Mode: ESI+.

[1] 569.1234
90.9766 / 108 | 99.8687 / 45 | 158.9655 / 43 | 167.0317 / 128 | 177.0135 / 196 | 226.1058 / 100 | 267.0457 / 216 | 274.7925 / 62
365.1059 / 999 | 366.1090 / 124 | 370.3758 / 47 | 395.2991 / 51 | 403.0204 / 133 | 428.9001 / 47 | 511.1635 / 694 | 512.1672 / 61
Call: No confident match or formula. Eluted at 0.3 min.

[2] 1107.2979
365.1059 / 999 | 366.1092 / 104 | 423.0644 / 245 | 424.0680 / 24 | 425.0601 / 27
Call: Not annotated. Eluted at 0.3 min.

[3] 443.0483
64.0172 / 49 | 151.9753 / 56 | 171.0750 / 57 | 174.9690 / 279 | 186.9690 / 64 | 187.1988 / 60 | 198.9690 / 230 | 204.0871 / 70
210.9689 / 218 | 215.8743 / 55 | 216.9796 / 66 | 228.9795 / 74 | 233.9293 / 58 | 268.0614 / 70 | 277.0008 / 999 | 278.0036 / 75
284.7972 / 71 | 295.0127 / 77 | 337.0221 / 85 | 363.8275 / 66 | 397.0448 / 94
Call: Unassigned. Eluted at 0.4 min.

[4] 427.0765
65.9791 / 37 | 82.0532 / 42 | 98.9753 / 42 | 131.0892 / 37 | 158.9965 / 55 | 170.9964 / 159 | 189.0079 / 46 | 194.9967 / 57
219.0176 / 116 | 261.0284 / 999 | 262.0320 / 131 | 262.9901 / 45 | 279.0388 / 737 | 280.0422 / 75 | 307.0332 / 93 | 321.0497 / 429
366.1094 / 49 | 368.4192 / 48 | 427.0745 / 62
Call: Unassigned. Eluted at 0.4 min.

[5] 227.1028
70.0655 / 402 C4H8N+ pyrrolinium (proline/pyrrolidine immonium) | 84.0446 / 607 C4H6NO+ (piece *C1CCC(=O)N1) | 84.0809 / 43 C5H10N+ | 90.9767 / 56 | 93.0700 / 24 | 100.1121 / 122 | 116.0707 / 999 C5H10NO2+ | 117.0740 / 50
126.0550 / 20 C6H8NO2+ | 127.1230 / 22 | 181.0972 / 138 C9H13N2O2+ (loss of CH2O2) | 209.0922 / 115 C10H13N2O3+ (loss of H2O) | 209.1651 / 56 | 227.1029 / 253 C10H15N2O4+ (precursor)
Call: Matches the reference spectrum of PyroGlu-Pro. Formula C10H14N2O4, ion [M+H]+, structure O=C(O)C1CCCN1C(=O)C1CCC(=O)N1. Eluted at 0.5 min.

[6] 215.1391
67.0547 / 32 | 70.0655 / 131 C4H8N+ | 72.0811 / 479 C4H10N+ | 80.0497 / 113 C5H6N+ | 80.9481 / 28 | 81.0337 / 251 C5H5O+ | 84.0809 / 365 C5H10N+ | 91.0541 / 28
95.0492 / 28 | 95.0855 / 39 | 109.1014 / 64 C8H13+ | 111.0441 / 66 C6H7O2+ | 112.1118 / 43 C7H14N+ | 116.0707 / 999 C5H10NO2+ (loss of C5H9NO) | 127.1231 / 97 C7H15N2+ (loss of C3H4O3) | 129.1385 / 106 C7H17N2+ (loss of C3H2O3)
141.1388 / 52 C8H17N2+ (loss of C2H2O3) | 155.0705 / 105 C8H11O3+ (loss of C2H8N2) | 173.0810 / 92 | 188.0703 / 34 | 199.0962 / 54 | 215.1387 / 118 C10H19N2O3+ (precursor)
Call: Ion C10H19N2O3+, likely [M+H]+ of C10H18N2O3; structure open. Eluted at 0.5 min.

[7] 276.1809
60.0813 / 143 C3H10N+ | 62.9851 / 28 | 69.0703 / 65 C5H9+ | 76.0115 / 26 | 85.0286 / 999 C4H5O2+ | 86.0320 / 55 | 94.0540 / 26 | 97.0649 / 72 C6H9O+
103.0389 / 73 C4H7O3+ | 115.0755 / 110 C6H11O2+ | 118.9964 / 29 | 137.0260 / 29 | 144.1020 / 38 | 145.0497 / 85 C6H9O4+ | 217.1071 / 81 C10H17O5+ (loss of C3H9N) | 225.0509 / 37
276.1807 / 564 C13H26NO5+ (precursor)
Call: acylcarnitine; CAR 6:0;O; C13H25NO5; [M+H]+. The places of the oxygens and of any double bond are not determined. Eluted at 0.9 min.

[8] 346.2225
80.9481 / 79 | 81.0703 / 55 C6H9+ | 83.1083 / 46 | 84.0807 / 65 C5H10N+ | 102.0915 / 999 C5H12NO+ | 103.0945 / 53 | 123.1169 / 123 C9H15+ | 145.0330 / 47
223.1582 / 55 | 346.2219 / 371 C17H32NO6+ (precursor)
Call: Ion C17H32NO6+, likely [M+H]+ of C17H31NO6; structure open. Eluted at 0.9 min.
Chance of each structure for C17H31NO6 [M+H]+: CC1(C)CC(OC(=O)CCC(=O)OCCO)CC(C)(C)N1CCO (in silico) (16%); CC1(C)CC(OCCOC(=O)CCC(=O)O)CC(C)(C)N1CCO (in silico) (5%); something else (79%)

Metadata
Source: Homo sapiens
Instrument: Q Exactive
Material: human milk
Tags: Human milk, Breastmilk
